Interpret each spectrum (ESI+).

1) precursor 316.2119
major [> 25 %]:
102.0915 [C5H12NO+] / 316.2120 [C16H30NO5+ (precursor)]
moderate [5–25 %]:
81.0701 [C6H9+] / 103.0949 / 123.1172 [C9H15+]
minor [≤ 5 %]:
62.0605 [C2H8NO+] / 84.0808 / 85.0285 / 115.0393 / 128.1073
Assignment: C16H30NO5+; most likely C16H29NO5 as [M+H]+. No structure assigned. Class: Fatty Acyls. Estimated probability 0.91. Eluted at 1.7 min.
Candidates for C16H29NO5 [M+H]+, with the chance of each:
COC(=O)CCC(=O)OCCN1C(C)(C)CC(O)CC1(C)C 11%
CC1(C)CC(OC(=O)CCCC(=O)O)CC(C)(C)N1CCO (in silico) 3%
COC(=O)CCC(=O)OC1CC(C)(C)N(CCO)C(C)(C)C1 (in silico) 3%
none of these 83%

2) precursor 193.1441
major [> 25 %]:
59.0496 [C3H7O+] / 135.0445
moderate [5–25 %]:
57.0340 [C3H5O+] / 58.0656
minor [≤ 5 %]:
60.0529 / 117.0912 [C6H13O2+ (loss of C3H8O2)]
Assignment: C9H21O4+; most likely C9H20O4 as [M+H]+. No structure assigned. Class: Organooxygen compounds. Estimated probability 0.99. Eluted at 1.7 min.
Candidates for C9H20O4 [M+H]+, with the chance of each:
2-[2-(2-hydroxypropoxy)propoxy]propan-1-ol, CC(O)COC(C)COC(C)CO 18%
3-[3-(3-hydroxypropoxy)propoxy]propan-1-ol, OCCCOCCCOCCCO 18%
1-[2-(2-hydroxypropoxy)propoxy]propan-2-ol, CC(O)COCC(C)OCC(C)O 5%
none of these 59%

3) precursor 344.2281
major [> 25 %]:
89.0598 [C4H9O2+ from *CCOCCO] / 133.0864 [C6H13O3+ from *CCOCCOCCO]
moderate [5–25 %]:
112.0998 / 177.1125 [C8H17O4+ from *CCOCCOCCOCCO] / 327.2016 [C14H31O8+ (loss of NH3)]
minor [≤ 5 %]:
90.0632 / 134.0898 / 239.1491 / 302.0198 / 328.2051
Assignment: [M+NH4]+ of C14H30O8: heptaethylene glycol, OCCOCCOCCOCCOCCOCCOCCO. Class: Organooxygen compounds. Estimated probability 0.96. Eluted at 1.8 min.
Candidates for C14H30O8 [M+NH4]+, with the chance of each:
heptaethylene glycol, OCCOCCOCCOCCOCCOCCOCCO 96%
none of these 4%

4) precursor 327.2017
major [> 25 %]:
89.0598 [C4H9O2+ from *CCOCCO] / 133.0864 [C6H13O3+ from *CCOCCOCCO]
moderate [5–25 %]:
90.0631 / 177.1124 [C8H17O4+ from *CCOCCOCCOCCO]
minor [≤ 5 %]:
80.9481 / 99.0442 / 327.2021 [C14H31O8+ (precursor)]
Assignment: [M+H]+ of C14H30O8: heptaethylene glycol, OCCOCCOCCOCCOCCOCCOCCO. Class: Organooxygen compounds. Estimated probability 0.99. Eluted at 1.8 min.
Candidates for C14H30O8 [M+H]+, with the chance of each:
heptaethylene glycol, OCCOCCOCCOCCOCCOCCOCCO 99%
none of these 1%

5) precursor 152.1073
major [> 25 %]:
111.0807 [C7H11O+ (loss of C2H3N)] / 152.1073 [C9H14NO+ (precursor)]
moderate [5–25 %]:
88.0044 / 88.0233 / 93.0700 [C7H9+ (loss of C2H5NO)] / 95.0492 [C6H7O+ (loss of C3H7N)] / 107.0857 [C8H11+ (loss of CH3NO)] / 124.1125 [C8H14N+ (loss of CO)] / 135.0809 [C9H11O+ (loss of NH3)] / 137.0840 [C8H11NO+•]
Assignment: Ion formula C9H14NO+; adduct and structure open. Estimated probability 0.93. Eluted at 1.8 min.

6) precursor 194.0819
major [> 25 %]:
76.0396 [C2H6NO2+] / 91.0543 [C7H7+ benzyl/tropylium]
moderate [5–25 %]:
92.0576 / 135.0445 [C8H7O2+ (loss of C2H5NO)]
minor [≤ 5 %]:
58.0656
Assignment: [M+H]+ of C10H11NO3: Phenylacetylglycine, O=C(O)CNC(=O)Cc1ccccc1. Class: Carboxylic acids and derivatives. Estimated probability 0.93. Eluted at 1.8 min.
Candidates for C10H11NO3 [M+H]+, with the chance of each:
Phenylacetylglycine, O=C(O)CNC(=O)Cc1ccccc1 93%
none of these 7%

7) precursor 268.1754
major [> 25 %]:
87.0442 [C4H7O2+] / 89.0598 [C4H9O2+] / 103.0755 [C5H11O2+] / 131.0709 [C6H11O3+] / 133.0864 [C6H13O3+] / 175.0970 [C8H15O4+ (loss of C3H11NO2)] / 177.1124 [C8H17O4+ (loss of C3H9NO2)]
moderate [5–25 %]:
165.1125 [C7H17O4+] / 251.1490 [C11H23O6+ (loss of NH3)] / 268.1758 [C11H26NO6+ (precursor)]
Assignment: C11H26NO6+; most likely C11H22O6 as [M+NH4]+. No structure assigned. Estimated probability 0.95. Eluted at 1.8 min.
Candidates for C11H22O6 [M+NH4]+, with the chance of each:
COCCOCCOCCOCCOCC=O 22%
methyl 3-[2-[2-(2-methoxyethoxy)ethoxy]ethoxy]propanoate, COCCOCCOCCOCCC(=O)OC 14%
none of these 64%

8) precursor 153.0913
major [> 25 %]:
79.0545 [C6H7+ (loss of C3H6O2)] / 93.0700 [C7H9+ (loss of C2H4O2)] / 95.0492 [C6H7O+ (loss of C3H6O)] / 107.0857 [C8H11+ (loss of CH2O2)] / 111.0807 [C7H11O+ (loss of C2H2O)] / 113.9639 / 135.0809 [C9H11O+ (loss of H2O)] / 153.0913 [C9H13O2+ (precursor)]
moderate [5–25 %]:
71.9521 / 89.0020
Assignment: Ion formula C9H13O2+; adduct and structure open. Estimated probability 1.00. Eluted at 1.8 min.

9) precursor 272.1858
major [> 25 %]:
58.0656 [C3H8N+] / 123.1171 [C9H15+] / 272.1859 [C14H26NO4+ (precursor)]
moderate [5–25 %]:
81.0701 [C6H9+] / 121.0286 [C7H5O2+] / 206.0491 / 208.9555 / 231.0904 / 232.9285 / 250.0393
Assignment: C14H26NO4+; most likely C14H25NO4 as [M+H]+. No structure assigned. Estimated probability 0.92. Eluted at 1.8 min.
Candidates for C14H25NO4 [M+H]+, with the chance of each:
CC1(C)CC(OC(=O)CCCC(=O)O)CC(C)(C)N1 37%
COC(=O)CCC(=O)OC1CC(C)(C)NC(C)(C)C1 16%
CC(CC(=O)OC1CC(C)(C)NC(C)(C)C1)C(=O)O 7%
CC(C=O)CC(=O)OC1CC(C)(C)N(O)C(C)(C)C1 5%
none of these 35%

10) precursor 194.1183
major [> 25 %]:
76.0396 [C2H6NO2+] / 91.0543 [C7H7+] / 135.0445 [C8H7O2+ (loss of C3H9N)] / 194.1183 [C11H16NO2+ (precursor)]
moderate [5–25 %]:
58.0656 [C3H8N+] / 92.0576
minor [≤ 5 %]:
71.9521 / 113.9641 / 130.9895 / 136.0479
Assignment: Ion formula C11H16NO2+; adduct and structure open. Estimated probability 1.00. Eluted at 1.9 min.

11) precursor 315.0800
major [> 25 %]:
315.0803 [C10H16N2NaO8+ (precursor)]
moderate [5–25 %]:
59.0496 [C3H7O+] / 89.0598 [C4H9O2+] / 102.0916 [C5H12NO+] / 103.0754 [C5H11O2+] / 182.0428 [C6H9NNaO4+] / 257.0746 [C8H14N2NaO6+ (loss of C2H2O2)]
minor [≤ 5 %]:
104.0787 / 133.0864 [C6H13O3+] / 232.9286
Assignment: [M+Na]+ of C10H16N2O8: EDTA, O=C(O)CN(CCN(CC(=O)O)CC(=O)O)CC(=O)O, or an isomer much like it. Estimated probability 0.98. Eluted at 1.9 min.
Candidates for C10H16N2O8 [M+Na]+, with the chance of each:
EDTA, O=C(O)CN(CCN(CC(=O)O)CC(=O)O)CC(=O)O 11%
none of these 89%

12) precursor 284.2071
major [> 25 %]:
59.0496 [C3H7O+] / 89.0598 [C4H9O2+] / 133.0863 [C6H13O3+] / 267.1806 [C12H27O6+ (loss of NH3)]
moderate [5–25 %]:
80.9481 / 103.0756 [C5H11O2+] / 147.1020 [C7H15O3+] / 151.0970 [C6H15O4+] / 191.1284 [C9H19O4+ (loss of C3H11NO2)]
minor [≤ 5 %]:
87.0442 [C4H7O2+]
Assignment: C12H30NO6+; most likely C12H26O6 as [M+NH4]+. No structure assigned. Class: Organooxygen compounds. Estimated probability 0.99. Eluted at 1.9 min.
Candidates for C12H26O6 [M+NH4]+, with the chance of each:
CC(CO)OCC(C)OCCOCCOCCO (in silico) 5%
CC(O)COC(C)COCCOCCOCCO (in silico) 5%
COCCOCCOCCOCCOC(C)CO 3%
none of these 87%

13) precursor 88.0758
major [> 25 %]:
61.0289 / 70.0655 [C4H8N+ (loss of H2O)] / 72.0811 / 88.0758 [C4H10NO+ (precursor)]
moderate [5–25 %]:
53.0392 [C4H5+ (loss of H2O + NH3)] / 55.0548 / 71.0495 [C4H7O+ (loss of NH3)]
minor [≤ 5 %]:
56.9653 / 60.0449 / 71.0688
Assignment: C4H10NO+; most likely C4H9NO as [M+H]+. No structure assigned. Estimated probability 0.94. Eluted at 1.9 min.
Candidates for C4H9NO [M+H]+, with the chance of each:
Isobutyramide, CC(C)C(N)=O 39%
3-aminobutan-2-one, CC(=O)C(C)N 5%
none of these 56%

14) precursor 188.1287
major [> 25 %]:
93.0699 [C7H9+ (loss of C2H9NO3)] / 102.0551 / 107.0856 [C8H11+ (loss of CH7NO3)] / 111.0808 [C7H11O+ (loss of C2H7NO2)] / 125.0965 [C8H13O+ (loss of CH5NO2)] / 135.0808 [C9H11O+ (loss of 2 H2O + NH3)] / 146.0605 / 153.0913 [C9H13O2+ (loss of H2O + NH3)] / 171.1017 [C9H15O3+ (loss of NH3)]
moderate [5–25 %]:
88.9527
Assignment: Ion formula C9H18NO3+; adduct and structure open. Estimated probability 1.00. Eluted at 2.0 min.

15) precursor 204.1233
major [> 25 %]:
123.0808 [C8H11O+ (loss of CH7NO3)] / 137.0601 [C8H9O2+ (loss of CH9NO2)] / 141.0915 [C8H13O2+ (loss of CH5NO2)] / 146.0606 / 151.0757 [C9H11O2+ (loss of 2 H2O + NH3)] / 169.0862 [C9H13O3+ (loss of H2O + NH3)] / 187.0970 [C9H15O4+ (loss of NH3)] / 188.0711
moderate [5–25 %]:
81.0701 [C6H9+] / 95.0857 [C7H11+]
Assignment: Ion formula C9H18NO4+; adduct and structure open. Estimated probability 0.99. Eluted at 2.0 min.

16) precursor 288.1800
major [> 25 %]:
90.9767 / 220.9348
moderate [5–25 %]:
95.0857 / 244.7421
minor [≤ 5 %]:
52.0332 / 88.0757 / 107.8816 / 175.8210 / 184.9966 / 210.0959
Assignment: No annotation. Eluted at 2.0 min.

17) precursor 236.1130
major [> 25 %]:
59.0496 [C3H7O+] / 159.0653 [C7H11O4+ (loss of C2H7NO2)]
moderate [5–25 %]:
57.0340 [C3H5O+] / 103.0756 [C5H11O2+] / 160.0686 / 172.9779
minor [≤ 5 %]:
117.0549 [C5H9O3+] / 117.0913
Assignment: C9H18NO6+; most likely C9H14O6 as [M+NH4]+. No structure assigned. Estimated probability 0.97. Eluted at 2.1 min.
Candidates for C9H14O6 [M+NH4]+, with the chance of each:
1,1-diacetyloxypropan-2-yl acetate, CC(=O)OC(C)C(OC(C)=O)OC(C)=O 24%
triacetin, CC(=O)OCC(COC(C)=O)OC(C)=O 21%
3,3-diacetyloxypropyl acetate, CC(=O)OCCC(OC(C)=O)OC(C)=O 5%
none of these 50%

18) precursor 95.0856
major [> 25 %]:
55.0548 [C4H7+ (loss of C3H4)] / 67.0546 [C5H7+ (loss of C2H4)] / 95.0857 [C7H11+ (precursor)]
moderate [5–25 %]:
68.0499 / 68.0580 / 93.0701
minor [≤ 5 %]:
53.0391 / 69.0451 / 72.0281 / 81.0575
Assignment: Ion formula C7H11+; adduct and structure open. May be an in-source fragment. Estimated probability 1.00. Eluted at 2.1 min.

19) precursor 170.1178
major [> 25 %]:
72.0447 [C3H6NO+ (loss of C6H10O)] / 83.0857 [C6H11+ (loss of C3H5NO2)] / 88.9527 / 89.0710 / 97.1013 [C7H13+ (loss of C2H3NO2)] / 107.0857 [C8H11+ (loss of CH5NO2)] / 124.1125 [C8H14N+ (loss of CH2O2)] / 125.0965 [C8H13O+ (loss of CH3NO)] / 135.0808 [C9H11O+ (loss of H2O + NH3)] / 170.1179 [C9H16NO2+ (precursor)]
Assignment: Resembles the [M+H-H2O]+ spectrum of Azelaic acid (O=C(O)CCCCCCCC(=O)O, m/z 171.1016); the precursor differs by +HN -O. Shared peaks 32, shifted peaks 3. That gives C9H16NO2+. Probably O replaced by NH (such as acid to amide); the site is not known. The scaffold is a hypothesis. Eluted at 2.1 min.

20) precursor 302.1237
major [> 25 %]:
85.0286 [C4H5O2+] / 109.0651 [C7H9O+] / 141.0188 [C6H5O4+]
moderate [5–25 %]:
113.0235 [C5H5O3+] / 121.0651 [C8H9O+] / 131.0341 [C5H7O4+] / 133.0653 [C9H9O+] / 159.0289 [C6H7O5+] / 175.0759 [C11H11O2+] / 194.0670 [C6H12NO6+]
Assignment: P-cresol glucuronide, C13H16O7, [M+NH4]+, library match (level 2). SMILES Cc1ccc(OC2OC(C(=O)O)C(O)C(O)C2O)cc1 No standard was run, so an isomer is possible. Belongs to Organooxygen compounds. Eluted at 2.1 min.

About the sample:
Organism: Mus musculus
Instrument: Q Exactive
Sample: material: blood plasma; time: 10 weeks
Study: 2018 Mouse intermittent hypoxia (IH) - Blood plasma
